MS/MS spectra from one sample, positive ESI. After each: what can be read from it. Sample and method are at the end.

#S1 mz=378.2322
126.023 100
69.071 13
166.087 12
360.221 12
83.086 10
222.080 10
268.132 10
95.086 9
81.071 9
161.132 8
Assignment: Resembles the [M+H]+ spectrum of FA 15:1 amide of taurine (m/z 348.2203); the precursor differs by +CH2O. (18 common, 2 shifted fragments) Likely C18H35NO5S, observed as [M+H]+. The formula is firmer than the structure. It comes off at 1088 s.
Peaks:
69.071: C5H9+
81.071: C6H9+
83.086: C6H11+
95.086: C7H11+
126.023: C2H8NO3S+

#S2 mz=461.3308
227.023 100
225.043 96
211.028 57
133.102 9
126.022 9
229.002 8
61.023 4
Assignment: Unknown. It comes off at 1127 s.

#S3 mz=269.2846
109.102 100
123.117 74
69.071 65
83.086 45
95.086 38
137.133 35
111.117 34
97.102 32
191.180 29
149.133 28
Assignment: C18H37O+; most likely C18H36O as [M+H]+. No structure assigned. Confidence 0.92. It comes off at 1108 s.
Peaks:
69.071: C5H9+
83.086: C6H11+
95.086: C7H11+
97.102: C7H13+
109.102: C8H13+
111.117: C8H15+
123.117: C9H15+
137.133: C10H17+

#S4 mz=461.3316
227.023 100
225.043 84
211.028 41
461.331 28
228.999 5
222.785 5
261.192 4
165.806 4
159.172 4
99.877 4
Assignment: Unknown. It comes off at 1179 s.

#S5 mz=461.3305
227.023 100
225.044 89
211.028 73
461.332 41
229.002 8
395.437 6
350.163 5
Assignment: No confident match or formula. It comes off at 1194 s.

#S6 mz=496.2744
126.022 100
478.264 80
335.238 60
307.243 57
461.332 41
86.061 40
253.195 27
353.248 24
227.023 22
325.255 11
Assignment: Ion formula C26H42NO6S+; adduct and structure open. Confidence 0.99. It comes off at 1104 s.
Peaks:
86.061: C4H8NO+
126.022: C2H8NO3S+
253.195: C19H25+
307.243: C23H31+
325.255: C23H33O+
335.238: C24H31O+
353.248: C24H33O2+
478.264: C26H40NO5S+

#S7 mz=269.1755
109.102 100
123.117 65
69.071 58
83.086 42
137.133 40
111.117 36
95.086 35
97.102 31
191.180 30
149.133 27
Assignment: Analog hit: 3-methylidene-4-[(E)-3-methyl-4-(4-methyl-5-oxooxolan-2-yl)but-2-enyl]oxolan-2-one | C=C1C(=O)OCC1CC=C(C)CC1CC(C)C(=O)O1 | [M+H]+ | delta +4.0313 | +H4. 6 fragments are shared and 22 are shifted. So [M+H]+ of C15H24O4. The formula is firmer than the structure. It comes off at 1108 s.
Peaks:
69.071: C5H9+
83.086: C6H11+
95.086: C7H11+
97.102: C7H13+
109.102: C8H13+
111.117: C8H15+
123.117: C9H15+
137.133: C10H17+
149.133: C11H17+

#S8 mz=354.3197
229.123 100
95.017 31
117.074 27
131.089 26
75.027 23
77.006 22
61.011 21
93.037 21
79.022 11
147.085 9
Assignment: No confident match or formula. It comes off at 1178 s.

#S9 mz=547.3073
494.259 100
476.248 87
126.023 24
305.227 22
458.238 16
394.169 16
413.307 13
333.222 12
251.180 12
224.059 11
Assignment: C26H47N2O8S+; most likely C26H43NO8S as [M+NH4]+. No structure assigned. Confidence 0.96. It comes off at 1109 s.
Peaks:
126.023: C2H8NO3S+
224.059: C13H8N2O2+•
458.238: C26H36NO4S+
476.248: C26H38NO5S+
494.259: C26H40NO6S+

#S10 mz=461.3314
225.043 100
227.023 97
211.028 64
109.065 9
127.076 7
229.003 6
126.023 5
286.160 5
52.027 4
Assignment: No confident match or formula. It comes off at 1147 s.

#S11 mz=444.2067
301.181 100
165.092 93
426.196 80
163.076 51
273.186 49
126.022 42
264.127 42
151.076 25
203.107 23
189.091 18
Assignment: C21H34NO7S+; most likely C21H33NO7S as [M+H]+. No structure assigned. Confidence 0.96. It comes off at 1119 s.
Peaks:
126.022: C2H8NO3S+
151.076: C9H11O2+
163.076: C10H11O2+
165.092: C10H13O2+
189.091: C12H13O2+
203.107: C13H15O2+
264.127: C11H22NO4S+
273.186: C18H25O2+
301.181: C19H25O3+
426.196: C21H32NO6S+

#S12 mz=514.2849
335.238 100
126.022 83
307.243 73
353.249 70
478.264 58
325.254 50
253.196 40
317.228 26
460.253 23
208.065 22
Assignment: C26H44NO7S+; most likely C26H43NO7S as [M+H]+. No structure assigned. Confidence 0.97. It comes off at 1097 s.
Peaks:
126.022: C2H8NO3S+
208.065: C7H14NO4S+
253.196: C19H25+
307.243: C23H31+
317.228: C24H29+
325.254: C23H33O+
335.238: C24H31O+
353.249: C24H33O2+
460.253: C26H38NO4S+
478.264: C26H40NO5S+
Structure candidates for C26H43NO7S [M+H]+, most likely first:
CC(=CCC(=O)NCCS(=O)(=O)O)C1CCC2C3C(O)C(O)C4CC(O)CCC4(C)C3CCC12C (in silico): 0.17
CC(=CCC(=O)NCCS(=O)(=O)O)C1CCC2C3C(O)CC4CC(O)CCC4(C)C3CC(O)C12C (in silico): 0.04
none of these: 0.79

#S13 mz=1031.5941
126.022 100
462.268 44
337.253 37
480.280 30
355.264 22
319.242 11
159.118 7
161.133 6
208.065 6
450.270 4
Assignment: Ion formula C52H91N2O14S2+; adduct and structure open. Class: Steroids and steroid derivatives. Confidence 1.00. It comes off at 1087 s.
Peaks:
126.022: C2H8NO3S+
159.118: C12H15+
161.133: C12H17+
208.065: C7H14NO4S+
355.264: C24H35O2+
Structure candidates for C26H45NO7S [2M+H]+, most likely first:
taurohyocholic acid, CC(CCC(=O)NCCS(=O)(=O)O)C1CCC2C3C(O)C(O)C4CC(O)CCC4(C)C3CCC12C: 0.30
none of these: 0.70

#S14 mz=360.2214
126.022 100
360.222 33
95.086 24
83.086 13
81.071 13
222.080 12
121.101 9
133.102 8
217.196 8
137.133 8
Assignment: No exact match. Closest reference: FA 14:1 amide of taurine ([M+H]+ 334.2047), shifted by +26.0157 (+C2H2). 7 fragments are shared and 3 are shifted. So [M+H]+ of C18H33NO4S. The scaffold is a hypothesis. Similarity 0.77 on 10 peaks. It comes off at 1132 s.
Peaks:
81.071: C6H9+
83.086: C6H11+
95.086: C7H11+
121.101: C9H13+
126.022: C2H8NO3S+
133.102: C10H13+
217.196: C16H25+
360.222: C18H34NO4S+ (precursor)

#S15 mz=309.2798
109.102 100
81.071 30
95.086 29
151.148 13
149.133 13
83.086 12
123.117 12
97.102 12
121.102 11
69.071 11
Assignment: Ion formula C20H37O2+; adduct and structure open. Class: Fatty Acyls. Confidence 1.00. It comes off at 1086 s.
Peaks:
69.071: C5H9+
81.071: C6H9+
83.086: C6H11+
95.086: C7H11+
97.102: C7H13+
109.102: C8H13+
121.102: C9H13+
123.117: C9H15+
149.133: C11H17+
151.148: C11H19+

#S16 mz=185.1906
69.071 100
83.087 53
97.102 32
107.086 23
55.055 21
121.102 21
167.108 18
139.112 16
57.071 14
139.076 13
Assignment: C12H25O+; most likely C12H24O as [M+H]+. No structure assigned. Confidence 0.94. It comes off at 1115 s.
Peaks:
55.055: C4H7+
57.071: C4H9+
69.071: C5H9+
83.087: C6H11+
97.102: C7H13+

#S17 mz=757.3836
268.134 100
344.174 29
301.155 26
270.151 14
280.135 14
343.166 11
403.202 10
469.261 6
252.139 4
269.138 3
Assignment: No annotation. It comes off at 1100 s.

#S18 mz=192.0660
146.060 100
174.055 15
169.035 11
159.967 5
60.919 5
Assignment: C10H10NO3+; most likely C10H9NO3 as [M+H]+. No structure assigned. Confidence 0.95. It comes off at 1195 s.
Peaks:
146.060: C9H8NO+
174.055: C10H8NO2+
Structure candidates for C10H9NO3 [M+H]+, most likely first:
(2-oxo-2,3-dihydro-1H-indol-3-yl)acetic acid, O=C(O)CC1C(O)=Nc2ccccc21: 0.41
none of these: 0.59

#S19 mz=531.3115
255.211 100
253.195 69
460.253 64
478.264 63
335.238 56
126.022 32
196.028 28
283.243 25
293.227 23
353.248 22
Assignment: C26H47N2O7S+; most likely C26H43NO7S as [M+NH4]+. No structure assigned. Confidence 0.95. It comes off at 1183 s.
Peaks:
126.022: C2H8NO3S+
196.028: C5H10NO5S+
253.195: C19H25+
255.211: C19H27+
283.243: C21H31+
293.227: C14H33N2O2S+
460.253: C26H38NO4S+
478.264: C26H40NO5S+

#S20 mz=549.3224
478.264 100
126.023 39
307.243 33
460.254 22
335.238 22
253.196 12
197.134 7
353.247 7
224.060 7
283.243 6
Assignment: C26H49N2O8S+; most likely C26H45NO8S as [M+NH4]+. No structure assigned. Confidence 0.95. It comes off at 1108 s.
Peaks:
126.023: C2H8NO3S+
197.134: C15H17+
224.060: C7H14NO5S+
253.196: C19H25+
283.243: C21H31+
460.254: C26H38NO4S+
478.264: C26H40NO5S+
Structure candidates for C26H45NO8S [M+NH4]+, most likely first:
CC(CC(O)C(=O)NCCS(=O)(=O)O)C1CCC2C3C(O)CC4CC(O)CCC4(C)C3CC(O)C12C: 0.27
CC(CC(O)C(=O)NCCS(=O)(=O)O)C1CC(O)C2C3C(O)CC4CC(O)CCC4(C)C3CCC12C: 0.06
none of these: 0.67

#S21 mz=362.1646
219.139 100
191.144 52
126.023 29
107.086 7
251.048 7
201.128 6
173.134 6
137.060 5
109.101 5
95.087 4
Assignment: Ion formula C16H28NO6S+; adduct and structure open. Confidence 0.94. It comes off at 1112 s.
Peaks:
95.087: C7H11+
107.086: C8H11+
109.101: C8H13+
126.023: C2H8NO3S+
137.060: C8H9O2+
173.134: C13H17+
191.144: C13H19O+
201.128: C14H17O+
219.139: C14H19O2+

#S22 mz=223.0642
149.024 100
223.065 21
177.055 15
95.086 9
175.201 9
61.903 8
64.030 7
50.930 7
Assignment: Unassigned. It comes off at 1166 s.

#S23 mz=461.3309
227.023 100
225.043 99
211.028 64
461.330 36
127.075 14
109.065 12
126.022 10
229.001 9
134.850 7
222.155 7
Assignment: Unassigned. It comes off at 1163 s.

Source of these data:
Organism: Mus musculus
Acquired on: Q-Exactive
Study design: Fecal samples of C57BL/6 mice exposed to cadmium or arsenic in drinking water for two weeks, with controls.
Sample metadata: medium: drinking water; time: 2 weeks exposure; material: feces; strain: C57BL/6; method: nanoLC Q-Exactive positive DDA
Dataset: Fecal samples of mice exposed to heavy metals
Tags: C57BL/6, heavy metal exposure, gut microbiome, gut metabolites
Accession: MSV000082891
